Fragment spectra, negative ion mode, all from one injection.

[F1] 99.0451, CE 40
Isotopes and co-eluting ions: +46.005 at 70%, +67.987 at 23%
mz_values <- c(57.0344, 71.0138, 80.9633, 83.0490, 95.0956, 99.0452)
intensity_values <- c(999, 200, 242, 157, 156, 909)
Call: Ion C5H7O2-, likely [M-H]- of C5H8O2; structure open. Observed at 12.8 min.
Possible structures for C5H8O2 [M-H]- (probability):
penta-1,4-diene-2,4-diol, C=C(O)CC(=C)O 25%
Cyclobutanecarboxylic acid, O=C(O)C1CCC1 14%
Allyl acetate, C=CCOC(C)=O 3%
not listed 58%
Peak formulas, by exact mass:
99.0452: precursor
71.0138: C3H3O2- loss of C2H4
57.0344: C3H5O- loss of C2H2O

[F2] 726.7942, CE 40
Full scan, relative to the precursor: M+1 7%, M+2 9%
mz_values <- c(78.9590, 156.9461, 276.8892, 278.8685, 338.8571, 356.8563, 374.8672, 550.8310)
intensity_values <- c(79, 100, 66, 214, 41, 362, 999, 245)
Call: Unassigned. Observed at 12.8 min.

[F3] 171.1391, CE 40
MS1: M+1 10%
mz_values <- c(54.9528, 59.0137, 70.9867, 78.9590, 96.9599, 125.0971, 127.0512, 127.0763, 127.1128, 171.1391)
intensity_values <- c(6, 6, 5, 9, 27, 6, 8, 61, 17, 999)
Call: Ion C10H19O2-, likely [M-H]- of C10H20O2; structure open. Observed at 12.9 min.
Peak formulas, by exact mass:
171.1391: precursor
127.1128: C8H15O- loss of C2H4O
127.0763: C7H11O2- loss of C3H8
125.0971: C8H13O- loss of C2H6O
59.0137: C2H3O2-

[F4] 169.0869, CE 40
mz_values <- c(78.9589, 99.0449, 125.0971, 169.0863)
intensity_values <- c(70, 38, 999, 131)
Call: Ion C9H13O3-, likely [M-H]- of C9H14O3; structure open. Observed at 12.8 min.
Peak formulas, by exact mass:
169.0863: precursor
125.0971: C8H13O- loss of CO2

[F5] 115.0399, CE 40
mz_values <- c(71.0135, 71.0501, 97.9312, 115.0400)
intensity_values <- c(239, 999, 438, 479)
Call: Ion C5H7O3-, likely [M-H]- of C5H8O3; structure open. Observed at 12.8 min.
Possible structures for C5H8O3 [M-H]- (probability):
Levulinic acid, CC(=O)CCC(=O)O 21%
3-Oxopentanoic acid, CCC(=O)CC(=O)O 6%
5-oxopentanoate, O=CCCCC(=O)O 5%
not listed 68%
Peak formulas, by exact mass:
115.0400: precursor
71.0501: C4H7O- loss of CO2
71.0135: C3H3O2- loss of C2H4O

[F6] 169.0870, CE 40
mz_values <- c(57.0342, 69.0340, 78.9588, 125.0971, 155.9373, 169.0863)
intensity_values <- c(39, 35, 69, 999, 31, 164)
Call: Ion C9H13O3-, likely [M-H]- of C9H14O3; structure open. Observed at 13.0 min.
Peak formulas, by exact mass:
169.0863: precursor
125.0971: C8H13O- loss of CO2

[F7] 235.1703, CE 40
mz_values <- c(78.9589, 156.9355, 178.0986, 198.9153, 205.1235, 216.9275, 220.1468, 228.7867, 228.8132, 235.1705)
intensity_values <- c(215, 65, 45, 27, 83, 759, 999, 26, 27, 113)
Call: Ion C15H23O2-, likely [M-H]- of C15H24O2; structure open. Observed at 12.9 min.
Possible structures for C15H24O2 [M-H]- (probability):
2,6-di-tert-butyl-4-methoxyphenol, COc1cc(C(C)(C)C)c(O)c(C(C)(C)C)c1 41%
2,5-Di-tert-butyl-4-methoxyphenol, COc1cc(C(C)(C)C)c(O)cc1C(C)(C)C 17%
not listed 42%
Peak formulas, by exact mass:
235.1705: precursor
220.1468: C14H20O2-•
205.1235: C13H17O2- loss of C2H6

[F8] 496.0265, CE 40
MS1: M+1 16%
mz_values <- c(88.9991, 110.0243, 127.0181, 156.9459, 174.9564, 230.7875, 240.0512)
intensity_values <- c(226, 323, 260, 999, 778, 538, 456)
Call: Unassigned. Observed at 12.7 min.

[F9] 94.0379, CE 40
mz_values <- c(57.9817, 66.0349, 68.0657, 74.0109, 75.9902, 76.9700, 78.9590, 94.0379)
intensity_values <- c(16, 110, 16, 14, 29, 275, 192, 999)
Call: Unknown. Observed at 12.8 min.

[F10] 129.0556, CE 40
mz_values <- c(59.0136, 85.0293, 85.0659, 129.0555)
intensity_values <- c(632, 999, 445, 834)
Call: Ion formula C6H9O3-; adduct and structure open. Observed at 12.9 min.
Peak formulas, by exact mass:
129.0555: precursor
85.0659: C5H9O- loss of CO2
85.0293: C4H5O2- loss of C2H4O
59.0136: C2H3O2- loss of C4H6O

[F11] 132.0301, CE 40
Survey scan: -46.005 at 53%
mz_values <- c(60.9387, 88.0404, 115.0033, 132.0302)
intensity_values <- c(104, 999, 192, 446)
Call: Ion formula C4H6NO4-; adduct and structure open. Observed at 12.9 min.
Peak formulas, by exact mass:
132.0302: precursor
115.0033: C4H3O4- loss of NH3
88.0404: C3H6NO2- loss of CO2

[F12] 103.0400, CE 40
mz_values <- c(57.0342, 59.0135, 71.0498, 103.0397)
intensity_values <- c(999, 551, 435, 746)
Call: Ion formula C4H7O3-; adduct and structure open. Observed at 12.9 min.
Peak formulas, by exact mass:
103.0397: precursor
59.0135: C2H3O2- loss of C2H4O
57.0342: C3H5O- loss of CH2O2

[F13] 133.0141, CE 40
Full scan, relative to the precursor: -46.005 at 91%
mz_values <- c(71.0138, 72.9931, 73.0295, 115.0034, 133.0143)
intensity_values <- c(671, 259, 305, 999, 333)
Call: Ion formula C4H5O5-; adduct and structure open. Observed at 12.7 min.
Peak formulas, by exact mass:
133.0143: precursor
115.0034: C4H3O4- loss of H2O
72.9931: C2HO3- loss of C2H4O2
71.0138: C3H3O2- loss of CH2O3

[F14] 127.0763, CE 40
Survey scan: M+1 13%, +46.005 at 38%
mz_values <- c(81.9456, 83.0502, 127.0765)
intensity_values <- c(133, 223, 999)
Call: Ion formula C7H11O2-; adduct and structure open. Possibly formed in the source. Observed at 12.8 min.
Peak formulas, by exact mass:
127.0765: precursor
83.0502: C5H7O- loss of C2H4O

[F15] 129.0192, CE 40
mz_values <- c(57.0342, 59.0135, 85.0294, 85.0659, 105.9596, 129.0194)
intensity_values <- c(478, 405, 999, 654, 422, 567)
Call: Ion formula C5H5O4-; adduct and structure open. Observed at 12.9 min.
Peak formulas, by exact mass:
129.0194: precursor
85.0294: C4H5O2- loss of CO2
59.0135: C2H3O2- loss of C3H2O2
57.0342: C3H5O- loss of C2O3

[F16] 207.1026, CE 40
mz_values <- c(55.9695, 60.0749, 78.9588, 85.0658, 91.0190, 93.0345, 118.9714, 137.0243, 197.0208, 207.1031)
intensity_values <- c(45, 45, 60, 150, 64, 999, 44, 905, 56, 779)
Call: Ion C12H15O3-, likely [M-H]- of C12H16O3; structure open. Likely class: Benzene and substituted derivatives. Observed at 12.8 min.
Possible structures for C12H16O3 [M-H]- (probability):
Isoamyl salicylate, CC(C)CCOC(=O)c1ccccc1O 32%
Amyl salicylate, CCCCCOC(=O)c1ccccc1O 21%
2-methylbutyl 2-hydroxybenzoate, CCC(C)COC(=O)c1ccccc1O 4%
not listed 43%
Peak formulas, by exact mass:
207.1031: precursor
137.0243: C7H5O3- loss of C5H10
93.0345: C6H5O-
85.0658: C5H9O-

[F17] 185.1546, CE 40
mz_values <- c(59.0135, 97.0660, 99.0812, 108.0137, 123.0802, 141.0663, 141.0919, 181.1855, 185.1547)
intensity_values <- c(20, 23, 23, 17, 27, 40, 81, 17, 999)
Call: Ion C11H21O2-, likely [M-H]- of C11H22O2; structure open. Observed at 12.9 min.
Peak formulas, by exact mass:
185.1547: precursor
141.0919: C8H13O2- loss of C3H8
99.0812: C6H11O- loss of C5H10O
97.0660: C6H9O- loss of C5H12O
59.0135: C2H3O2-

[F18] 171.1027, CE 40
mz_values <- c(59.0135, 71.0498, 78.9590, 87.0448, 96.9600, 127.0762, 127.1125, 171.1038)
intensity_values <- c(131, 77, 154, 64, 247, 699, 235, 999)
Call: Ion formula C9H15O3-; adduct and structure open. Observed at 12.8 min.
Peak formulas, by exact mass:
171.1038: precursor
127.1125: C8H15O- loss of CO2
127.0762: C7H11O2- loss of C2H4O
87.0448: C4H7O2- loss of C5H8O
71.0498: C4H7O-
59.0135: C2H3O2-

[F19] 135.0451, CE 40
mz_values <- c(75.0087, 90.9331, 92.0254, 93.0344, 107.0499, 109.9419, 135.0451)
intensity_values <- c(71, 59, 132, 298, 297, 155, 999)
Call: Ion C8H7O2-, likely [M-H]- of C8H8O2; structure open. Observed at 12.8 min.
Possible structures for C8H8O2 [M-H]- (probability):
Phenylacetic acid, O=C(O)Cc1ccccc1 14%
2-Hydroxyacetophenone, O=C(CO)c1ccccc1 14%
2'-Hydroxyacetophenone, CC(=O)c1ccccc1O 6%
3-Hydroxyacetophenone, CC(=O)c1cccc(O)c1 4%
Methyl benzoate, COC(=O)c1ccccc1 3%
not listed 59%
Peak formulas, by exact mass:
135.0451: precursor
107.0499: C7H7O- loss of CO
93.0344: C6H5O- loss of C2H2O

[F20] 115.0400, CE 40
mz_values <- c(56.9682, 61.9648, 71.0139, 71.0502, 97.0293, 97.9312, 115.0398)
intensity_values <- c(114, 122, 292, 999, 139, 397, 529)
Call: Ion C5H7O3-, likely [M-H]- of C5H8O3; structure open. Observed at 12.9 min.
Possible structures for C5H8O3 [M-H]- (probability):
3-hydroxycyclobutane-1-carboxylic acid, O=C(O)C1CC(O)C1 18%
4-hydroxypent-2-enoic acid, CC(O)C=CC(=O)O 15%
2-hydroxycyclobutane-1-carboxylic acid, O=C(O)C1CCC1O 6%
5-oxopentanoate, O=CCCCC(=O)O 4%
4-methyloxetane-2-carboxylic acid, CC1CC(C(=O)O)O1 3%
not listed 54%
Peak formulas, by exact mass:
115.0398: precursor
97.0293: C5H5O2- loss of H2O
71.0502: C4H7O- loss of CO2
71.0139: C3H3O2- loss of C2H4O

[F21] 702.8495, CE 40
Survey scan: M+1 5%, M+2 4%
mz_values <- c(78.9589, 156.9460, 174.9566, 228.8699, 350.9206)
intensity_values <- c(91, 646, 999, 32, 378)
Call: No annotation. Observed at 12.9 min.

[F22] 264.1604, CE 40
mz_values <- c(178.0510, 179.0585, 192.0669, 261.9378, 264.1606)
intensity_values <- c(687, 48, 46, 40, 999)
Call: Ion C15H22NO3-, likely [M-H]- of C15H23NO3; structure open. Observed at 12.7 min.
Peak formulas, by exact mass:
264.1606: precursor
192.0669: C10H10NO3- loss of C5H12
178.0510: C9H8NO3- loss of C6H14

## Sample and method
MS platform: Thermo Q Exactive HF-X Orbitrap
Study design: Untargeted metabolomics of mouse cortex and hippocampus compares normal daily sleep, rebound sleep after gentle sleep deprivation, and sickness sleep after LPS injection. All samples were collected at the same time of day to remove circadian effects.
Sample: method: data-dependent MS/MS, negative mode; run type: pooled QC; chromatography: HILIC; SeQuant ZIC- pHILIC (150 x 2.1mm,5um); material: Brain
Data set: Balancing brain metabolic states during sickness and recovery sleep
